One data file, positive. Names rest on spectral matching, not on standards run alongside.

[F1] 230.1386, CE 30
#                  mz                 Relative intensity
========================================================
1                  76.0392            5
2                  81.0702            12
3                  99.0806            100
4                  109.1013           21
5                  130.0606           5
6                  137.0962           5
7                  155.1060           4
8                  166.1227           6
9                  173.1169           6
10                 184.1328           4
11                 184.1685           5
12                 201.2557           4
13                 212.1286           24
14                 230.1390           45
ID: Composition C11H20NO4+; not identified further. Eluted at 8.4 min.
Peaks:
  m/z 230.1390 precursor
  m/z 212.1286 C11H18NO3+
  m/z 184.1328 C10H18NO2+
  m/z 173.1169 C9H17O3+
  m/z 166.1227 C10H16NO+
  m/z 155.1060 C9H15O2+
  m/z 137.0962 C9H13O+
  m/z 109.1013 C8H13+
  m/z 99.0806 C6H11O+
  m/z 81.0702 C6H9+
  m/z 76.0392 C2H6NO2+

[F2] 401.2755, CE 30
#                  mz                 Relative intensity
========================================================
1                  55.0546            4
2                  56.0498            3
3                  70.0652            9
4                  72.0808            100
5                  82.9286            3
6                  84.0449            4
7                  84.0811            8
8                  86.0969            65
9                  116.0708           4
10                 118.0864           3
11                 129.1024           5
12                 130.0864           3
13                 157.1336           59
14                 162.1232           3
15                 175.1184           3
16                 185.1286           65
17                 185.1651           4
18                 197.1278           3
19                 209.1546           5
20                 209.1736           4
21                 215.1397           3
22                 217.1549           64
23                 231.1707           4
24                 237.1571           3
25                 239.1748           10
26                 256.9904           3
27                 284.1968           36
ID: Likely formula C19H36N4O5 ([M+H]+, ion C19H37N4O5+). Likely class: Polypeptides. Eluted at 8.4 min.
Peaks:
  m/z 284.1968 C14H26N3O3+
  m/z 239.1748 C13H23N2O2+
  m/z 231.1707 C11H23N2O3+
  m/z 217.1549 C10H21N2O3+
  m/z 209.1546 C13H21O2+
  m/z 185.1286 C9H17N2O2+
  m/z 157.1336 C8H17N2O+
  m/z 129.1024 C6H13N2O+
  m/z 116.0708 C5H10NO2+
  m/z 86.0969 C5H12N+
  m/z 84.0811 C5H10N+
  m/z 72.0808 C4H10N+
  m/z 70.0652 C4H8N+
  m/z 55.0546 C4H7+
Candidates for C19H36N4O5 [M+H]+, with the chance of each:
  CCC(C)C(NC(=O)C(C)N)C(=O)NC(C(=O)NC(C(=O)O)C(C)C)C(C)C (0.29)
  CC(C)CC(NC(=O)C(C)N)C(=O)NC(C(=O)NC(C(=O)O)C(C)C)C(C)C (in silico) (0.03)
  other (0.68)

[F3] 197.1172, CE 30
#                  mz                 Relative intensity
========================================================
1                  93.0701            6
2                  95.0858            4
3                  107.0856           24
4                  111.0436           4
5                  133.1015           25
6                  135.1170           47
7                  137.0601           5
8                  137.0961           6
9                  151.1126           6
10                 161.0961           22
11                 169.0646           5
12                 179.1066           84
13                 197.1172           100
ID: Level 2: Loliolide | C11H16O3 | [M+H]+ | CC1(C)CC(O)CC2(C)OC(=O)C=C12. Belongs to Organoheterocyclic compounds > Benzofurans. Eluted at 8.4 min.
Peaks:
  m/z 197.1172 precursor
  m/z 179.1066 C11H15O2+
  m/z 161.0961 C11H13O+
  m/z 151.1126 C10H15O+
  m/z 137.0961 C9H13O+
  m/z 137.0601 C8H9O2+
  m/z 135.1170 C10H15+
  m/z 133.1015 C10H13+
  m/z 107.0856 C8H11+
  m/z 95.0858 C7H11+
  m/z 93.0701 C7H9+

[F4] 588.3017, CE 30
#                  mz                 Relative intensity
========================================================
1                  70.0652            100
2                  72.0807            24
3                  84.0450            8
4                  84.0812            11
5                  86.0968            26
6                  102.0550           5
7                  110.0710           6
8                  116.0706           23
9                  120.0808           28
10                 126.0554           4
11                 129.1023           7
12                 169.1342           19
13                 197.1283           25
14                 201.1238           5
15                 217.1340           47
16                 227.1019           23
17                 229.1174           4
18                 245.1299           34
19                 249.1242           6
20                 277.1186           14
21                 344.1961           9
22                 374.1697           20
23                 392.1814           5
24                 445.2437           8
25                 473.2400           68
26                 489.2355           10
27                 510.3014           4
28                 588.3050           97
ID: Likely formula C29H41N5O8 ([M+H]+, ion C29H42N5O8+). Eluted at 8.5 min.
Peaks:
  m/z 588.3050 precursor
  m/z 489.2355 C24H33N4O7+
  m/z 473.2400 C24H33N4O6+
  m/z 445.2437 C23H33N4O5+
  m/z 392.1814 C19H26N3O6+
  m/z 374.1697 C16H26N2O8+•
  m/z 344.1961 C19H26N3O3+
  m/z 277.1186 C14H17N2O4+
  m/z 249.1242 C13H17N2O3+
  m/z 227.1019 C10H15N2O4+
  m/z 217.1340 C13H17N2O+
  m/z 201.1238 C9H17N2O3+
  m/z 197.1283 C10H17N2O2+
  m/z 169.1342 C9H17N2O+
  m/z 129.1023 C6H13N2O+
  m/z 126.0554 C6H8NO2+
  m/z 120.0808 C8H10N+
  m/z 116.0706 C5H10NO2+
  m/z 110.0710 C5H8N3+
  m/z 102.0550 C4H8NO2+
  m/z 86.0968 C5H12N+
  m/z 84.0812 C5H10N+
  m/z 84.0450 C4H6NO+
  m/z 72.0807 C4H10N+
  m/z 70.0652 C4H8N+
Candidates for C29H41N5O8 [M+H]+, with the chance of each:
  CC(C)C(N)C(=O)N1CCCC1C(=O)NC(Cc1ccccc1)C(=O)NC(CCC(=O)O)C(=O)N1CCCC1C(=O)O (in silico) (0.21)
  other (0.79)

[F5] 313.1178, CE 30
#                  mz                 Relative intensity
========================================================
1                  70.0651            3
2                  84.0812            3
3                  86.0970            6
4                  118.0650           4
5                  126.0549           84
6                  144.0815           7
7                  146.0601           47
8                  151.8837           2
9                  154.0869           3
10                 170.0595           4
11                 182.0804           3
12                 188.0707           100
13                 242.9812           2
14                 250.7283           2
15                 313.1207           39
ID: Likely formula C17H16N2O4 ([M+H]+, ion C17H17N2O4+). Eluted at 8.5 min.
Peaks:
  m/z 313.1207 precursor
  m/z 188.0707 C11H10NO2+
  m/z 146.0601 C9H8NO+
  m/z 144.0815 C10H10N+
  m/z 126.0549 C6H8NO2+
  m/z 118.0650 C8H8N+
Candidates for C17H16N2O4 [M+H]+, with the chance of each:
  Calipyridone C, Cc1cc(O)cc(=O)n1C(Cc1c[nH]c2ccccc12)C(=O)O (0.50)
  other (0.50)

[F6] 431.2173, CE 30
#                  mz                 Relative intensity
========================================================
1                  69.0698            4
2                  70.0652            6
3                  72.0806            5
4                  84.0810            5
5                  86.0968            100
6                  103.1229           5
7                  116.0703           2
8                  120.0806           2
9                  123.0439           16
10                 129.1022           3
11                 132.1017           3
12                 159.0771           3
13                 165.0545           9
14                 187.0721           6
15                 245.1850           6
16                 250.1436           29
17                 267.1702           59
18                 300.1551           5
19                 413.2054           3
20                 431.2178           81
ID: Likely formula C23H30N2O6 ([M+H]+, ion C23H31N2O6+). Likely class: Phenols. Eluted at 8.5 min.
Peaks:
  m/z 431.2178 precursor
  m/z 267.1702 C14H23N2O3+
  m/z 250.1436 C14H20NO3+
  m/z 187.0721 C7H11N2O4+
  m/z 165.0545 C9H9O3+
  m/z 123.0439 C7H7O2+
  m/z 103.1229 C5H15N2+
  m/z 86.0968 C5H12N+
  m/z 84.0810 C5H10N+
  m/z 72.0806 C4H10N+
  m/z 70.0652 C4H8N+
  m/z 69.0698 C5H9+
Candidates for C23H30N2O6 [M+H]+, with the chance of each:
  O=C(CCc1ccc(O)c(O)c1)NCCCCCNC(=O)CCc1ccc(O)c(O)c1 (in silico) (0.20)
  other (0.80)

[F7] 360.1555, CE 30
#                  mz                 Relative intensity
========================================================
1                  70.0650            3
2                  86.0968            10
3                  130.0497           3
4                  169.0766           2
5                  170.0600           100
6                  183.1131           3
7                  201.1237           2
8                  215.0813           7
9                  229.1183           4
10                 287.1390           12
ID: Formula only (level 4): C18H21N3O5, [M+H]+. Eluted at 8.5 min.
Peaks:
  m/z 287.1390 C16H19N2O3+
  m/z 215.0813 C12H11N2O2+
  m/z 170.0600 C11H8NO+
  m/z 86.0968 C5H12N+

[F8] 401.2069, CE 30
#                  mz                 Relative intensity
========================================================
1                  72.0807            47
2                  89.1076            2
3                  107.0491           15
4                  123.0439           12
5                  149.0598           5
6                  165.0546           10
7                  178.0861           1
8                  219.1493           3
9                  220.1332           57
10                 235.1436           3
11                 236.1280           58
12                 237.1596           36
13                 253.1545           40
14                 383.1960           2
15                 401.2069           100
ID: Composition C22H29N2O5+; not identified further. Likely class: Phenols. Eluted at 8.5 min.
Peaks:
  m/z 401.2069 precursor
  m/z 253.1545 C13H21N2O3+
  m/z 237.1596 C13H21N2O2+
  m/z 236.1280 C13H18NO3+
  m/z 235.1436 C13H19N2O2+
  m/z 220.1332 C13H18NO2+
  m/z 219.1493 C13H19N2O+
  m/z 165.0546 C9H9O3+
  m/z 149.0598 C9H9O2+
  m/z 123.0439 C7H7O2+
  m/z 107.0491 C7H7O+
  m/z 72.0807 C4H10N+

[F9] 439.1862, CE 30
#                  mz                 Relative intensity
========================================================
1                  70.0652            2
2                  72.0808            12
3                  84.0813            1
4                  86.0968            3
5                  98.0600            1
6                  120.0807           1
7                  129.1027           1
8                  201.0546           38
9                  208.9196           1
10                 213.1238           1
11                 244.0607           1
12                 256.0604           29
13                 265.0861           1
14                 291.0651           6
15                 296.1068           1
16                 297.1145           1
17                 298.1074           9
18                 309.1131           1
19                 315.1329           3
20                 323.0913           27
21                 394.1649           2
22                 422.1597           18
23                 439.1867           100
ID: Best ion formula, uncertain: C24H27N2O6+. Eluted at 8.5 min.
Peaks:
  m/z 439.1867 precursor
  m/z 422.1597 C24H24NO6+
  m/z 394.1649 C23H24NO5+
  m/z 323.0913 C19H15O5+
  m/z 298.1074 C17H16NO4+
  m/z 291.0651 C18H11O4+
  m/z 256.0604 C14H10NO4+
  m/z 201.0546 C12H9O3+
  m/z 86.0968 C5H12N+
  m/z 72.0808 C4H10N+
  m/z 70.0652 C4H8N+

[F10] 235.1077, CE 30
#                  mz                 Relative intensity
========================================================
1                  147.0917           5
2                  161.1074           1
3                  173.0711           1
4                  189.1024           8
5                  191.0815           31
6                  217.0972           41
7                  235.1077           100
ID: Composition C12H15N2O3+; not identified further. Eluted at 8.5 min.
Peaks:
  m/z 235.1077 precursor
  m/z 217.0972 C12H13N2O2+
  m/z 191.0815 C10H11N2O2+
  m/z 189.1024 C11H13N2O+
  m/z 147.0917 C9H11N2+

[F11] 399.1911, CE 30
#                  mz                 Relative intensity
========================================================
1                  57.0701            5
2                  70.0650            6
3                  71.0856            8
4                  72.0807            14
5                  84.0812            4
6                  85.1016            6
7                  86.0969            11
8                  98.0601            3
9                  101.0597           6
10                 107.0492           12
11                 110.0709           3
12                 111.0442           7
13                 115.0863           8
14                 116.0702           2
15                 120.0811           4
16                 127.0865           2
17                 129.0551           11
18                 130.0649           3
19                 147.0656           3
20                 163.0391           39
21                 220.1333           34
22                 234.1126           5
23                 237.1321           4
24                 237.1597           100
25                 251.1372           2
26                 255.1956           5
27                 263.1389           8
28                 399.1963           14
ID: Likely formula C22H26N2O5 ([M+H]+, ion C22H27N2O5+). Likely class: Cinnamic acids and derivatives. Eluted at 8.5 min.
Peaks:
  m/z 399.1963 precursor
  m/z 263.1389 C14H19N2O3+
  m/z 237.1597 C13H21N2O2+
  m/z 234.1126 C13H16NO3+
  m/z 220.1333 C13H18NO2+
  m/z 163.0391 C9H7O3+
  m/z 129.0551 C6H9O3+
  m/z 115.0863 C5H11N2O+
  m/z 111.0442 C6H7O2+
  m/z 107.0492 C7H7O+
  m/z 101.0597 C5H9O2+
  m/z 86.0969 C5H12N+
  m/z 85.1016 C6H13+
  m/z 84.0812 C5H10N+
  m/z 72.0807 C4H10N+
  m/z 71.0856 C5H11+
  m/z 70.0650 C4H8N+
  m/z 57.0701 C4H9+
Candidates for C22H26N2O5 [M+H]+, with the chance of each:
  O=C(C=Cc1ccc(O)c(O)c1)NCCCCNC(=O)CCc1ccc(O)cc1 (in silico) (0.22)
  other (0.78)

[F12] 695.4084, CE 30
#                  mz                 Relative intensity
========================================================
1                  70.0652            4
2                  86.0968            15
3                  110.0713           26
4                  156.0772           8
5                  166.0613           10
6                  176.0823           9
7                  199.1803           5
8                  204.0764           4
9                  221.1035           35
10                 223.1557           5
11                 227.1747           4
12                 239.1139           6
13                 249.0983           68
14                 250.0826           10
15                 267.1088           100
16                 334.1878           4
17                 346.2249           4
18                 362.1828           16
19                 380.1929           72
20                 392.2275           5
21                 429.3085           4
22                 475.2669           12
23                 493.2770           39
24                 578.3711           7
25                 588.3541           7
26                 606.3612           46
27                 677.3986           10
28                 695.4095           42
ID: Likely formula C32H54N8O9 ([M+H]+, ion C32H55N8O9+). Likely class: Polypeptides. Eluted at 8.5 min.
Peaks:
  m/z 695.4095 precursor
  m/z 677.3986 C32H53N8O8+
  m/z 606.3612 C29H48N7O7+
  m/z 493.2770 C23H37N6O6+
  m/z 392.2275 C18H34NO8+
  m/z 362.1828 C17H24N5O4+
  m/z 334.1878 C16H24N5O3+
  m/z 267.1088 C11H15N4O4+
  m/z 250.0826 C11H12N3O4+
  m/z 249.0983 C11H13N4O3+
  m/z 239.1139 C10H15N4O3+
  m/z 227.1747 C12H23N2O2+
  m/z 223.1557 C11H19N4O+
  m/z 221.1035 C10H13N4O2+
  m/z 204.0764 C10H10N3O2+
  m/z 199.1803 C11H23N2O+
  m/z 176.0823 C9H10N3O+
  m/z 166.0613 C7H8N3O2+
  m/z 156.0772 C6H10N3O2+
  m/z 110.0713 C5H8N3+
  m/z 86.0968 C5H12N+
  m/z 70.0652 C4H8N+

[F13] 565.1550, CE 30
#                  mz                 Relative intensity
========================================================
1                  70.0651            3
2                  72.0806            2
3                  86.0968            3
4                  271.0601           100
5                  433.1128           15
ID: Likely formula C26H28O14 ([M+H]+, ion C26H29O14+). Eluted at 8.5 min.
Peaks:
  m/z 433.1128 C21H21O10+
  m/z 271.0601 C15H11O5+
Candidates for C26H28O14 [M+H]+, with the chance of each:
  Apiin, O=c1cc(-c2ccc(O)cc2)oc2cc(OC3OC(CO)C(O)C(O)C3OC3OCC(O)(CO)C3O)cc(O)c12 (0.12)
  Ambocin, O=c1c(-c2ccc(O)cc2)coc2cc(OC3OC(COC4OCC(O)(CO)C4O)C(O)C(O)C3O)cc(O)c12 (0.04)
  other (0.84)

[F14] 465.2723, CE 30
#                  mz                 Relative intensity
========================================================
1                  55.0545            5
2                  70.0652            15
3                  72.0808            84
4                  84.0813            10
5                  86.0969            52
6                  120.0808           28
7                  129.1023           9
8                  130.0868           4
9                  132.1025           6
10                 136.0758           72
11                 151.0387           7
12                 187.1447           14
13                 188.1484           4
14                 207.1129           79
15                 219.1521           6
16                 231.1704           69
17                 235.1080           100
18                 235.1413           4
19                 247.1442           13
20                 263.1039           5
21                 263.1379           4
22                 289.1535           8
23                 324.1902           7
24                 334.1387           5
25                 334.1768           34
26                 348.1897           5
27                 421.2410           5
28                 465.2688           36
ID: Likely formula C23H36N4O6 ([M+H]+, ion C23H37N4O6+). Eluted at 8.5 min.
Peaks:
  m/z 465.2688 precursor
  m/z 334.1768 C17H24N3O4+
  m/z 247.1442 C14H19N2O2+
  m/z 235.1080 C12H15N2O3+
  m/z 231.1704 C11H23N2O3+
  m/z 207.1129 C11H15N2O2+
  m/z 187.1447 C9H19N2O2+
  m/z 151.0387 C8H7O3+
  m/z 136.0758 C8H10NO+
  m/z 132.1025 C6H14NO2+
  m/z 129.1023 C6H13N2O+
  m/z 120.0808 C8H10N+
  m/z 86.0969 C5H12N+
  m/z 84.0813 C5H10N+
  m/z 72.0808 C4H10N+
  m/z 70.0652 C4H8N+
  m/z 55.0545 C4H7+

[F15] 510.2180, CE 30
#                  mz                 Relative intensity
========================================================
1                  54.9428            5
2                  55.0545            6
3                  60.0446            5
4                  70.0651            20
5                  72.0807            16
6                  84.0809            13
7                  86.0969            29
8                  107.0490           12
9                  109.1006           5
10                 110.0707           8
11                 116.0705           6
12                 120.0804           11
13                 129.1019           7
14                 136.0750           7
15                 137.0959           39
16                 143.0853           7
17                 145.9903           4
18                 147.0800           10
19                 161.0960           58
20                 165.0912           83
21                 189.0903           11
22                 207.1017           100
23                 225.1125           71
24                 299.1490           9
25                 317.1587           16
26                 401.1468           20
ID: Composition C21H36NO13+; not identified further. Eluted at 8.5 min.
Peaks:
  m/z 317.1587 C15H25O7+
  m/z 299.1490 C15H23O6+
  m/z 225.1125 C12H17O4+
  m/z 207.1017 C12H15O3+
  m/z 189.0903 C12H13O2+
  m/z 165.0912 C10H13O2+
  m/z 161.0960 C11H13O+
  m/z 147.0800 C10H11O+
  m/z 143.0853 C11H11+
  m/z 137.0959 C9H13O+
  m/z 109.1006 C8H13+
  m/z 107.0490 C7H7O+
  m/z 55.0545 C4H7+

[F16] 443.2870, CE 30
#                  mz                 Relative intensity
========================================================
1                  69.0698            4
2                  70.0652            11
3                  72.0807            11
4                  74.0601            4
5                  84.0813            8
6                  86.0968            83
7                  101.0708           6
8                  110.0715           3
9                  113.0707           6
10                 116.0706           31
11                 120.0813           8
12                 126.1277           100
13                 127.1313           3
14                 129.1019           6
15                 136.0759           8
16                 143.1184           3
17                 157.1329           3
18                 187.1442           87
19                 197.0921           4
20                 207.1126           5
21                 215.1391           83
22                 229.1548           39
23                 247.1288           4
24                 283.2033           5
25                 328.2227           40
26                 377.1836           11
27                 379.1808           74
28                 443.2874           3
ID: Likely formula C21H38N4O6 ([M+H]+, ion C21H39N4O6+). Eluted at 8.5 min.
Peaks:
  m/z 443.2874 precursor
  m/z 328.2227 C16H30N3O4+
  m/z 229.1548 C11H21N2O3+
  m/z 215.1391 C10H19N2O3+
  m/z 207.1126 C11H15N2O2+
  m/z 187.1442 C9H19N2O2+
  m/z 136.0759 C8H10NO+
  m/z 129.1019 C6H13N2O+
  m/z 126.1277 C8H16N+
  m/z 120.0813 C8H10N+
  m/z 116.0706 C5H10NO2+
  m/z 113.0707 C5H9N2O+
  m/z 101.0708 C4H9N2O+
  m/z 86.0968 C5H12N+
  m/z 84.0813 C5H10N+
  m/z 72.0807 C4H10N+
  m/z 70.0652 C4H8N+
Candidates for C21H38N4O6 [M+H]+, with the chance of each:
  CCC(C)C(NC(=O)C(N)C(C)O)C(=O)NC(C(=O)N1CCCC1C(=O)O)C(C)CC (in silico) (0.07)
  CCC(C)C(NC(=O)C(N)C(C)O)C(=O)NC(CC(C)C)C(=O)N1CCCC1C(=O)O (in silico) (0.04)
  other (0.89)

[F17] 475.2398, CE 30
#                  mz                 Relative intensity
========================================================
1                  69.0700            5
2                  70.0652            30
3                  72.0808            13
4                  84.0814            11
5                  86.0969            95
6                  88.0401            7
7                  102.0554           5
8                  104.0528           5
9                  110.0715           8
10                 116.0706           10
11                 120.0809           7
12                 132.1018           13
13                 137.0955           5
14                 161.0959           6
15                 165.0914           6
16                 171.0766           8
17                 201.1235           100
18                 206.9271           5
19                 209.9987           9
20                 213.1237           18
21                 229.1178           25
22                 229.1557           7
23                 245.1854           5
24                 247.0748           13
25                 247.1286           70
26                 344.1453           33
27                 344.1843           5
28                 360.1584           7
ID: Likely formula C20H34N4O9 ([M+H]+, ion C20H35N4O9+). Likely class: Polypeptides. Eluted at 8.5 min.
Peaks:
  m/z 344.1453 C14H22N3O7+
  m/z 247.1286 C10H19N2O5+
  m/z 247.0748 C17H11O2+
  m/z 245.1854 C12H25N2O3+
  m/z 229.1557 C11H21N2O3+
  m/z 229.1178 C10H17N2O4+
  m/z 213.1237 C10H17N2O3+
  m/z 209.9987 C3H4N3O8+
  m/z 201.1235 C9H17N2O3+
  m/z 171.0766 C7H11N2O3+
  m/z 165.0914 C10H13O2+
  m/z 161.0959 C11H13O+
  m/z 137.0955 C9H13O+
  m/z 132.1018 C6H14NO2+
  m/z 120.0809 C8H10N+
  m/z 116.0706 C5H10NO2+
  m/z 110.0715 C5H8N3+
  m/z 102.0554 C4H8NO2+
  m/z 88.0401 C3H6NO2+
  m/z 86.0969 C5H12N+
  m/z 84.0814 C5H10N+
  m/z 72.0808 C4H10N+
  m/z 70.0652 C4H8N+
  m/z 69.0700 C5H9+

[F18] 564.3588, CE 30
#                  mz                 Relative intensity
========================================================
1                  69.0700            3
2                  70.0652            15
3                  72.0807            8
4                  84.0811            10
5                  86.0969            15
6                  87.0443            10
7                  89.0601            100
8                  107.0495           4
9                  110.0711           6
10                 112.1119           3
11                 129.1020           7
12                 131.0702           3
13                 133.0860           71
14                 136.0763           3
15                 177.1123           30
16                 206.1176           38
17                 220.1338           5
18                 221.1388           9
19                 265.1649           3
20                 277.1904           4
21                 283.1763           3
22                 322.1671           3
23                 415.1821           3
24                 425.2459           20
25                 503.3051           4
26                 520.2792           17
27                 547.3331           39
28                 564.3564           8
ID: Composition C24H54NO13+; not identified further. Eluted at 8.6 min.
Peaks:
  m/z 564.3564 precursor
  m/z 547.3331 C24H51O13+
  m/z 221.1388 C10H21O5+
  m/z 220.1338 C13H18NO2+
  m/z 206.1176 C12H16NO2+
  m/z 177.1123 C8H17O4+
  m/z 133.0860 C6H13O3+
  m/z 89.0601 C4H9O2+
  m/z 87.0443 C4H7O2+

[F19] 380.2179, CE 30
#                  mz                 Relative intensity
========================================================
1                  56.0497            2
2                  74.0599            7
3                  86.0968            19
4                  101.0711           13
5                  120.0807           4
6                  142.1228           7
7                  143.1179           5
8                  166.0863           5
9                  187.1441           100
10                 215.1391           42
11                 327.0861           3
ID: Likely formula C19H29N3O5 ([M+H]+, ion C19H30N3O5+). Likely class: Polypeptides. Eluted at 8.6 min.
Peaks:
  m/z 215.1391 C10H19N2O3+
  m/z 187.1441 C9H19N2O2+
  m/z 166.0863 C9H12NO2+
  m/z 143.1179 C7H15N2O+
  m/z 142.1228 C8H16NO+
  m/z 101.0711 C4H9N2O+
  m/z 86.0968 C5H12N+
  m/z 74.0599 C3H8NO+
Candidates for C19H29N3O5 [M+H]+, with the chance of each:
  Thr-Ile-Phe, CCC(C)C(NC(=O)C(N)C(C)O)C(=O)NC(Cc1ccccc1)C(=O)O (0.44)
  Thr-Leu-Phe, CC(C)CC(NC(=O)C(N)C(C)O)C(=O)NC(Cc1ccccc1)C(=O)O (0.07)
  other (0.49)

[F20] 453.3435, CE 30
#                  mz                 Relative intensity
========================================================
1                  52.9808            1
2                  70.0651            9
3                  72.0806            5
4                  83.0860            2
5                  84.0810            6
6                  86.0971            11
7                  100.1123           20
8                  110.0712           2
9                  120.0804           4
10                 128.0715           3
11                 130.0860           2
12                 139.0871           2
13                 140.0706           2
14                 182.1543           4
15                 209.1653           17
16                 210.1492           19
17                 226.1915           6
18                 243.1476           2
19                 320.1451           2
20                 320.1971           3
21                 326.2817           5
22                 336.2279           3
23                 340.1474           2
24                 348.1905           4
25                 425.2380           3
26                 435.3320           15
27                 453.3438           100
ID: Composition C24H45N4O4+; not identified further. Likely class: Lactams. Eluted at 8.6 min.
Peaks:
  m/z 453.3438 precursor
  m/z 435.3320 C24H43N4O3+
  m/z 336.2279 C18H30N3O3+
  m/z 226.1915 C12H24N3O+
  m/z 210.1492 C12H20NO2+
  m/z 209.1653 C12H21N2O+
  m/z 182.1543 C11H20NO+
  m/z 140.0706 C7H10NO2+
  m/z 139.0871 C7H11N2O+
  m/z 130.0860 C6H12NO2+
  m/z 128.0715 C6H10NO2+
  m/z 120.0804 C8H10N+
  m/z 110.0712 C5H8N3+
  m/z 100.1123 C6H14N+
  m/z 86.0971 C5H12N+
  m/z 84.0810 C5H10N+
  m/z 83.0860 C6H11+
  m/z 72.0806 C4H10N+
  m/z 70.0651 C4H8N+

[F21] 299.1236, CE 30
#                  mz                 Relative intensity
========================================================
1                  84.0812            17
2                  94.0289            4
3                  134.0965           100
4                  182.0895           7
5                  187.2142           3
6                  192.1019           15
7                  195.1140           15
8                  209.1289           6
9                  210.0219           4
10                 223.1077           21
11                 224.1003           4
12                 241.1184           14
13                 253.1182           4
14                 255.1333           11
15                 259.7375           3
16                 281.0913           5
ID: Level 4: C13H18N2O6 | [M+H]+. Eluted at 8.6 min.
Peaks:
  m/z 255.1333 C12H19N2O4+
  m/z 241.1184 C11H17N2O4+
  m/z 223.1077 C11H15N2O3+
  m/z 209.1289 C11H17N2O2+
  m/z 192.1019 C11H14NO2+
  m/z 134.0965 C9H12N+
  m/z 94.0289 C5H4NO+
  m/z 84.0812 C5H10N+

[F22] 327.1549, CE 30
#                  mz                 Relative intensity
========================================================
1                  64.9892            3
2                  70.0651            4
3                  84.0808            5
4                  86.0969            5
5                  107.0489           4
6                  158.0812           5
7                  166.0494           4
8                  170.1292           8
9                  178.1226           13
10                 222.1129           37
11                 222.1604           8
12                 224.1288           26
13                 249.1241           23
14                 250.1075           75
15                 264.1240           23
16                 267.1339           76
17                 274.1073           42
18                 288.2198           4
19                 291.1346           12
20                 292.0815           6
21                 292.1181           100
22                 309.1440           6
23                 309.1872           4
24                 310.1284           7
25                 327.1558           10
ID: Best ion formula, uncertain: C15H23N2O6+. Eluted at 8.6 min.
Peaks:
  m/z 327.1558 precursor
  m/z 310.1284 C15H20NO6+
  m/z 309.1440 C15H21N2O5+
  m/z 292.1181 C15H18NO5+
  m/z 291.1346 C15H19N2O4+
  m/z 274.1073 C15H16NO4+
  m/z 267.1339 C13H19N2O4+
  m/z 264.1240 C14H18NO4+
  m/z 250.1075 C13H16NO4+
  m/z 249.1241 C13H17N2O3+
  m/z 224.1288 C12H18NO3+
  m/z 222.1129 C12H16NO3+
  m/z 178.1226 C11H16NO+
  m/z 166.0494 C8H8NO3+
  m/z 158.0812 C7H12NO3+
  m/z 107.0489 C7H7O+
  m/z 86.0969 C5H12N+
  m/z 84.0808 C5H10N+
  m/z 70.0651 C4H8N+

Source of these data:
Mass spectrometer: Thermo Q Exactive Orbitrap
Run type: pooled QC
This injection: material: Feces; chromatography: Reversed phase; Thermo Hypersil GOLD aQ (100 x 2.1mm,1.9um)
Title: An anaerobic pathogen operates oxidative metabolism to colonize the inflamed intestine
